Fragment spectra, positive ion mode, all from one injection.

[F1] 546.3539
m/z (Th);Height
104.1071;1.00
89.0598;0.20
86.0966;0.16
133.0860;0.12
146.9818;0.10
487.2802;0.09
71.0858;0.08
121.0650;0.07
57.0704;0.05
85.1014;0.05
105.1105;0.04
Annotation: [M+Na]+ of C26H54NO7P. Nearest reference: LPC 18:0; the fit is partial. Branching and the place of the chain on the backbone are not determined. Elutes at 5.5 min.
Fragment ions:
  487.2802 C23H45NaO7P+
  146.9818 C2H5NaO4P+
  104.1071 C5H14NO+
  86.0966 C5H12N+
  85.1014 C6H13+
  71.0858 C5H11+
  57.0704 C4H9+

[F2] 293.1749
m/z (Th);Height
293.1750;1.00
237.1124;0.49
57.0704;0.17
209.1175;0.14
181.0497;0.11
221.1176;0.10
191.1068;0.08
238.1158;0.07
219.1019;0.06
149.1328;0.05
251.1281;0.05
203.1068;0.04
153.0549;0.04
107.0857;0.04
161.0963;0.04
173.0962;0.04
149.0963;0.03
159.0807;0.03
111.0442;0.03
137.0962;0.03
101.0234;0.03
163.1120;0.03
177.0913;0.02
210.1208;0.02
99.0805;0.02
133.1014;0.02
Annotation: The ion is C17H25O4+. Estimated probability 1.00. Elutes at 5.3 min.
Fragment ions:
  293.1750 C17H25O4+ (precursor)
  251.1281 C14H19O4+
  237.1124 C13H17O4+
  221.1176 C13H17O3+
  219.1019 C13H15O3+
  209.1175 C12H17O3+
  203.1068 C13H15O2+
  191.1068 C12H15O2+
  181.0497 C9H9O4+
  177.0913 C11H13O2+
  173.0962 C12H13O+
  163.1120 C11H15O+
  161.0963 C11H13O+
  159.0807 C11H11O+
  153.0549 C8H9O3+
  149.1328 C11H17+
  149.0963 C10H13O+
  137.0962 C9H13O+
  133.1014 C10H13+
  111.0442 C6H7O2+
  107.0857 C8H11+
  101.0234 C4H5O3+
  99.0805 C6H11O+
  57.0704 C4H9+

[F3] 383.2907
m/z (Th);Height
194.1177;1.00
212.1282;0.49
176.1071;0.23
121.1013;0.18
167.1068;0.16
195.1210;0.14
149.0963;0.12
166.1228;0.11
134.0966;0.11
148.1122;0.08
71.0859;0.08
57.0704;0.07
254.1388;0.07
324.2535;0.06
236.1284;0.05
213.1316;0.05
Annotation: C21H39N2O4+; most likely C21H35NO4 as [M+NH4]+. No structure assigned. Estimated probability 0.98. Elutes at 5.5 min.
Fragment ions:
  324.2535 C19H34NO3+
  254.1388 C13H20NO4+
  212.1282 C11H18NO3+
  194.1177 C11H16NO2+
  176.1071 C11H14NO+
  167.1068 C10H15O2+
  166.1228 C10H16NO+
  149.0963 C10H13O+
  148.1122 C10H14N+
  134.0966 C9H12N+
  121.1013 C9H13+
  71.0859 C5H11+
  57.0704 C4H9+

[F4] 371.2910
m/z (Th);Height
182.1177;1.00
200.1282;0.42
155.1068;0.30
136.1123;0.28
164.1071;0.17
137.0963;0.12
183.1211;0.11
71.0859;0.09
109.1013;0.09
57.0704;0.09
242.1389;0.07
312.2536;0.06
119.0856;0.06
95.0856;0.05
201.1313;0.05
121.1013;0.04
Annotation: C20H39N2O4+; most likely C20H35NO4 as [M+NH4]+. No structure assigned. Class: Fatty Acyls. Estimated probability 0.97. Elutes at 5.4 min.
Fragment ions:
  312.2536 C18H34NO3+
  242.1389 C12H20NO4+
  200.1282 C10H18NO3+
  182.1177 C10H16NO2+
  164.1071 C10H14NO+
  155.1068 C9H15O2+
  137.0963 C9H13O+
  136.1123 C9H14N+
  121.1013 C9H13+
  119.0856 C9H11+
  109.1013 C8H13+
  95.0856 C7H11+
  71.0859 C5H11+
  57.0704 C4H9+

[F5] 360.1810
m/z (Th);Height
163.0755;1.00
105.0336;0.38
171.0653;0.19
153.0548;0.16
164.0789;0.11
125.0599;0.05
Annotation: The ion is C20H26NO5+. Estimated probability 0.92. Elutes at 5.2 min.
Fragment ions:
  171.0653 C8H11O4+
  163.0755 C10H11O2+
  153.0548 C8H9O3+
  125.0599 C7H9O2+
  105.0336 C7H5O+

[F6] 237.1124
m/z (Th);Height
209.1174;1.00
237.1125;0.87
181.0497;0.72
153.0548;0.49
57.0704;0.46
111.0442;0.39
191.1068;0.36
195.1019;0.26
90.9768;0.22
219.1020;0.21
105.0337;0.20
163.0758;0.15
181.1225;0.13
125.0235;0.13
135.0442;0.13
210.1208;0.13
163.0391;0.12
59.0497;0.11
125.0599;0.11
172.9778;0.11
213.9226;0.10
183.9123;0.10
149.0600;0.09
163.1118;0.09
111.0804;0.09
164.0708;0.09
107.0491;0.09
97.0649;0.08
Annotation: The ion is C13H17O4+. Estimated probability 0.99. Elutes at 5.4 min.
Fragment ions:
  237.1125 C13H17O4+ (precursor)
  219.1020 C13H15O3+
  209.1174 C12H17O3+
  195.1019 C11H15O3+
  191.1068 C12H15O2+
  181.1225 C11H17O2+
  181.0497 C9H9O4+
  163.1118 C11H15O+
  163.0758 C10H11O2+
  163.0391 C9H7O3+
  153.0548 C8H9O3+
  149.0600 C9H9O2+
  135.0442 C8H7O2+
  125.0599 C7H9O2+
  125.0235 C6H5O3+
  111.0804 C7H11O+
  111.0442 C6H7O2+
  107.0491 C7H7O+
  105.0337 C7H5O+
  97.0649 C6H9O+
  59.0497 C3H7O+
  57.0704 C4H9+

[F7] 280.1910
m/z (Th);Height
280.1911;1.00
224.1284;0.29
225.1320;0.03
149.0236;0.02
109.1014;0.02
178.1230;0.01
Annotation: C16H26NO3+; most likely C16H25NO3 as [M+H]+. No structure assigned. Estimated probability 0.95. Elutes at 5.1 min.
Fragment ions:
  280.1911 C16H26NO3+ (precursor)
  224.1284 C12H18NO3+
  178.1230 C11H16NO+
  149.0236 C8H5O3+
  109.1014 C8H13+

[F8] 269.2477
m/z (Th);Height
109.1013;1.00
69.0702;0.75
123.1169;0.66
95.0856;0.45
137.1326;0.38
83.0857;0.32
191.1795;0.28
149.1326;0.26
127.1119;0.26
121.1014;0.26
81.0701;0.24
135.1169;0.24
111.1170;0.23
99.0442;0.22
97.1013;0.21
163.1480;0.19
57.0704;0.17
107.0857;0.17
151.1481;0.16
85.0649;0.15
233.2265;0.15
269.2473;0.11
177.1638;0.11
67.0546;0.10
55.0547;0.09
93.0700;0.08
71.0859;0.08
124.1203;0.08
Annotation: C17H33O2+; most likely C17H32O2 as [M+H]+. No structure assigned. Estimated probability 0.86. Elutes at 5.4 min.
Fragment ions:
  269.2473 C17H33O2+ (precursor)
  233.2265 C17H29+
  191.1795 C14H23+
  151.1481 C11H19+
  137.1326 C10H17+
  135.1169 C10H15+
  127.1119 C8H15O+
  123.1169 C9H15+
  121.1014 C9H13+
  111.1170 C8H15+
  109.1013 C8H13+
  107.0857 C8H11+
  99.0442 C5H7O2+
  97.1013 C7H13+
  95.0856 C7H11+
  93.0700 C7H9+
  85.0649 C5H9O+
  83.0857 C6H11+
  81.0701 C6H9+
  71.0859 C5H11+
  69.0702 C5H9+
  67.0546 C5H7+
  57.0704 C4H9+
  55.0547 C4H7+
Ranked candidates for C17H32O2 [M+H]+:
  CC(O)CC1C(C)(O)CCC2C(C)(C)CCCC21C (0.16)
  not listed (0.84)

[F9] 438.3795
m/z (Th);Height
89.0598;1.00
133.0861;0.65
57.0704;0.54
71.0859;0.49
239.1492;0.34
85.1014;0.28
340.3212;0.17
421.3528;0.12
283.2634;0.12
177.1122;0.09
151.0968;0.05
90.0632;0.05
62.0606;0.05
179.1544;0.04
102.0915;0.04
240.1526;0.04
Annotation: C23H52NO6+; most likely C23H48O6 as [M+NH4]+. No structure assigned. Estimated probability 0.97. Elutes at 5.4 min.
Fragment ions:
  421.3528 C23H49O6+
  340.3212 C21H42NO2+
  239.1492 C10H23O6+
  151.0968 C6H15O4+
  85.1014 C6H13+
  71.0859 C5H11+
  57.0704 C4H9+
Ranked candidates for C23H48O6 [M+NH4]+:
  2-[2-[2-[2-(2-tridecoxyethoxy)ethoxy]ethoxy]ethoxy]ethanol, CCCCCCCCCCCCCOCCOCCOCCOCCOCCO (0.30)
  not listed (0.70)

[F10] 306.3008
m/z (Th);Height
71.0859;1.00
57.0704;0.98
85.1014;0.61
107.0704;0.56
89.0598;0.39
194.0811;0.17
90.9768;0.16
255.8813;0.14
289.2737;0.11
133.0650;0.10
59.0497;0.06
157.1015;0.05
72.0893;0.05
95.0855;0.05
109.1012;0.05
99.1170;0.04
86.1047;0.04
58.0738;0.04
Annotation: C17H40NO3+; most likely C17H36O3 as [M+NH4]+. No structure assigned. Estimated probability 0.96. Elutes at 5.5 min.
Fragment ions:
  289.2737 C17H37O3+
  109.1012 C8H13+
  107.0704 C4H11O3+
  99.1170 C7H15+
  95.0855 C7H11+
  85.1014 C6H13+
  71.0859 C5H11+
  59.0497 C3H7O+
  57.0704 C4H9+
Ranked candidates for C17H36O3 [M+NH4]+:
  2-(2-tridecoxyethoxy)ethanol, CCCCCCCCCCCCCOCCOCCO (0.16)
  not listed (0.84)

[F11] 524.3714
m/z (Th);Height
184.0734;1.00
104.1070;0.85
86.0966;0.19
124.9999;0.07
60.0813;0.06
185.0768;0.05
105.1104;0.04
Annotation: LPC 18:0, C26H54NO7P, [M+H]+; lysophosphatidylcholine by its class-specific fragments. Elutes at 5.5 min.
Fragment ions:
  184.0734 C5H15NO4P+
  124.9999 C2H6O4P+
  104.1070 C5H14NO+
  86.0966 C5H12N+
  60.0813 C3H10N+

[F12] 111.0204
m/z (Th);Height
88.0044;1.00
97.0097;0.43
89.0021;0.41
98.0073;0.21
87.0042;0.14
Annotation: Unassigned. Elutes at 5.4 min.

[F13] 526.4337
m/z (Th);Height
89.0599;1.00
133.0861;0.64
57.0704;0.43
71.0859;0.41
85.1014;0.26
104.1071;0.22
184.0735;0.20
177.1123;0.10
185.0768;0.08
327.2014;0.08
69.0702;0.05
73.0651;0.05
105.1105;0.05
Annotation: The ion is C27H60NO8+. Estimated probability 1.00. Elutes at 5.6 min.
Fragment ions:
  327.2014 C14H31O8+
  184.0735 C9H12O4+•
  85.1014 C6H13+
  73.0651 C4H9O+
  71.0859 C5H11+
  69.0702 C5H9+
  57.0704 C4H9+

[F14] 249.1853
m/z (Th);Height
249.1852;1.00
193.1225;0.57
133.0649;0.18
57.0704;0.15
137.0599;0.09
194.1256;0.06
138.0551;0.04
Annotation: C16H25O2+; most likely C16H24O2 as [M+H]+. No structure assigned. Estimated probability 0.99. Elutes at 5.3 min.
Fragment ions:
  249.1852 C16H25O2+ (precursor)
  193.1225 C12H17O2+
  137.0599 C8H9O2+
  133.0649 C9H9O+
  57.0704 C4H9+
Ranked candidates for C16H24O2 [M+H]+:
  3',5'-Bis(tert-butyl)-4'-hydroxyacetophenone, CC(=O)c1cc(C(C)(C)C)c(O)c(C(C)(C)C)c1 (0.43)
  1-(3,5-dibutyl-4-hydroxyphenyl)ethanone, CCCCc1cc(C(C)=O)cc(CCCC)c1O (0.03)
  not listed (0.54)

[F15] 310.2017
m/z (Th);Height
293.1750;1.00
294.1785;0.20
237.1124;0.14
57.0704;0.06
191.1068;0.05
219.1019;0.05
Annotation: The ion is C17H28NO4+. Possibly formed in the source. Estimated probability 1.00. Elutes at 5.4 min.
Fragment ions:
  293.1750 C17H25O4+
  237.1124 C13H17O4+
  191.1068 C12H15O2+
  57.0704 C4H9+

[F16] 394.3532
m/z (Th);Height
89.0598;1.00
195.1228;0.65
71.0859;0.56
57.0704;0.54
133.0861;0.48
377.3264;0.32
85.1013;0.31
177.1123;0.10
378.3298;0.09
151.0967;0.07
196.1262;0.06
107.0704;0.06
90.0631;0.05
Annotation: C21H48NO5+; most likely C21H44O5 as [M+NH4]+. No structure assigned. Estimated probability 0.99. Elutes at 5.7 min.
Fragment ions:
  377.3264 C21H45O5+
  195.1228 C8H19O5+
  151.0967 C6H15O4+
  107.0704 C4H11O3+
  85.1013 C6H13+
  71.0859 C5H11+
  57.0704 C4H9+
Ranked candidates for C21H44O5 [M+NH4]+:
  2-[2-[2-(2-tridecoxyethoxy)ethoxy]ethoxy]ethanol, CCCCCCCCCCCCCOCCOCCOCCOCCO (0.30)
  2-[2-[2-[2-(11-methyldodecoxy)ethoxy]ethoxy]ethoxy]ethanol, CC(C)CCCCCCCCCCOCCOCCOCCOCCO (0.05)
  not listed (0.65)

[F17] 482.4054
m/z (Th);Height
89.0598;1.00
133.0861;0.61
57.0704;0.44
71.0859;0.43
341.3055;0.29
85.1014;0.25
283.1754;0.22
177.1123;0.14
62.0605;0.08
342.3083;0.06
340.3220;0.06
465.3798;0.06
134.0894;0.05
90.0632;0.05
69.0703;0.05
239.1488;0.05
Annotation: C25H56NO7+; most likely C25H52O7 as [M+NH4]+. No structure assigned. Estimated probability 0.98. Elutes at 5.5 min.
Fragment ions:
  465.3798 C25H53O7+
  283.1754 C12H27O7+
  239.1488 C10H23O6+
  85.1014 C6H13+
  71.0859 C5H11+
  69.0703 C5H9+
  57.0704 C4H9+
Ranked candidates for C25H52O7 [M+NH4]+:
  CCCCCCCCCCCCCOCCOCCOCCOCCOCCOCCO (0.30)
  CC(C)CCCCCCCCCCOCCOCCOCCOCCOCCOCCO (0.11)
  not listed (0.59)

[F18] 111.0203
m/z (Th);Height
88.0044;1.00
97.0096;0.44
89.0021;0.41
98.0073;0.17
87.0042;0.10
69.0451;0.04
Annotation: No confident match or formula. Elutes at 5.6 min.

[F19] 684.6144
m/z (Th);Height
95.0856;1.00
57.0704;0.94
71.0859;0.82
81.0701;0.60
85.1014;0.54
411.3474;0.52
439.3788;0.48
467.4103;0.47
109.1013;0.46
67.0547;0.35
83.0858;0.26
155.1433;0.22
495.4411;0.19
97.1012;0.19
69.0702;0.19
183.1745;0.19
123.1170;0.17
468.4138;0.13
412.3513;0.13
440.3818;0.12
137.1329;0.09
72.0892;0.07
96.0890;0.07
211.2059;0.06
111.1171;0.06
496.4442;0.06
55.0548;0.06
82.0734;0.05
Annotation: Lipid: TG 38:0 (C41H78O6, [M+NH4]+). Only the total of carbons and double bonds is known. Elutes at 5.3 min.
Fragment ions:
  495.4411 C31H59O4+
  467.4103 C29H55O4+
  439.3788 C27H51O4+
  411.3474 C25H47O4+
  211.2059 C14H27O+
  183.1745 C12H23O+
  155.1433 C10H19O+
  137.1329 C10H17+
  123.1170 C9H15+
  111.1171 C8H15+
  109.1013 C8H13+
  97.1012 C7H13+
  95.0856 C7H11+
  85.1014 C6H13+
  83.0858 C6H11+
  81.0701 C6H9+
  71.0859 C5H11+
  69.0702 C5H9+
  67.0547 C5H7+
  57.0704 C4H9+
  55.0548 C4H7+

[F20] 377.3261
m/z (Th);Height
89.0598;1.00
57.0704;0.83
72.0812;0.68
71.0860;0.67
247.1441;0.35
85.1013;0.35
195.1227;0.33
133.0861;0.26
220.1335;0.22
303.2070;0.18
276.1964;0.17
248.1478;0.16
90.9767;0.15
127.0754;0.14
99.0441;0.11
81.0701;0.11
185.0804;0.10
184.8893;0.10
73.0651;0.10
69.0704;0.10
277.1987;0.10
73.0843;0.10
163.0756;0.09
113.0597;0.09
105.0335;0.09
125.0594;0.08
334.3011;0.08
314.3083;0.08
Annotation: C21H45O5+; most likely C21H44O5 as [M+H]+. No structure assigned. Estimated probability 0.92. Elutes at 5.2 min.
Fragment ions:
  195.1227 C8H19O5+
  127.0754 C7H11O2+
  125.0594 C7H9O2+
  113.0597 C6H9O2+
  99.0441 C5H7O2+
  85.1013 C6H13+
  81.0701 C6H9+
  73.0651 C4H9O+
  71.0860 C5H11+
  69.0704 C5H9+
  57.0704 C4H9+
Ranked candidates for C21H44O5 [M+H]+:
  2-[2-[2-(2-tridecoxyethoxy)ethoxy]ethoxy]ethanol, CCCCCCCCCCCCCOCCOCCOCCOCCO (0.43)
  2-[2-[2-(2-tridecan-7-yloxyethoxy)ethoxy]ethoxy]ethanol, CCCCCCC(CCCCCC)OCCOCCOCCOCCO (0.03)
  2-[2-[2-(2-tridecan-6-yloxyethoxy)ethoxy]ethoxy]ethanol, CCCCCCCC(CCCCC)OCCOCCOCCOCCO (0.03)
  not listed (0.51)

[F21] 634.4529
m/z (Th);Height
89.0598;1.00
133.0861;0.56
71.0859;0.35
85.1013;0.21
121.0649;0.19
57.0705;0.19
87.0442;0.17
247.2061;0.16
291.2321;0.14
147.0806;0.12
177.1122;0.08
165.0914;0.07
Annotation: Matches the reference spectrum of Nonoxynol-9. Formula C33H60O10, ion [M+NH4]+, structure C(CCCCCCC)Cc1ccc(OCCOCCOCCOCCOCCOCCOCCOCCOCCO)cc1. Isomers are not excluded. Elutes at 5.5 min.
Fragment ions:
  291.2321 C19H31O2+
  247.2061 C17H27O+
  177.1122 C8H17O4+
  165.0914 C10H13O2+
  147.0806 C10H11O+
  133.0861 C6H13O3+
  121.0649 C8H9O+
  89.0598 C4H9O2+
  87.0442 C4H7O2+
  85.1013 C6H13+
  71.0859 C5H11+
  57.0705 C4H9+

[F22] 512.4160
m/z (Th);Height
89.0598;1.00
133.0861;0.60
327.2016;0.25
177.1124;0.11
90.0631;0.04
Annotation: C26H58NO8+; most likely C26H54O8 as [M+NH4]+. No structure assigned. Estimated probability 0.96. Elutes at 5.7 min.
Fragment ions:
  327.2016 C14H31O8+
  177.1124 C8H17O4+
  133.0861 C6H13O3+
  89.0598 C4H9O2+
Ranked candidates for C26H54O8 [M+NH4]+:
  Dodecylheptaglycol, CCCCCCCCCCCCOCCOCCOCCOCCOCCOCCOCCO (0.30)
  CCCCCCCCCCC(C)OCCOCCOCCOCCOCCOCCOCCO (in silico) (0.05)
  not listed (0.65)

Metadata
Sample origin: Mus musculus
Mass spectrometer: Q Exactive
Method: C18 positive mode DDA Q Exactive
Project: Maternal Infant Mouse Antibiotics
Tags: antibiotics, milk
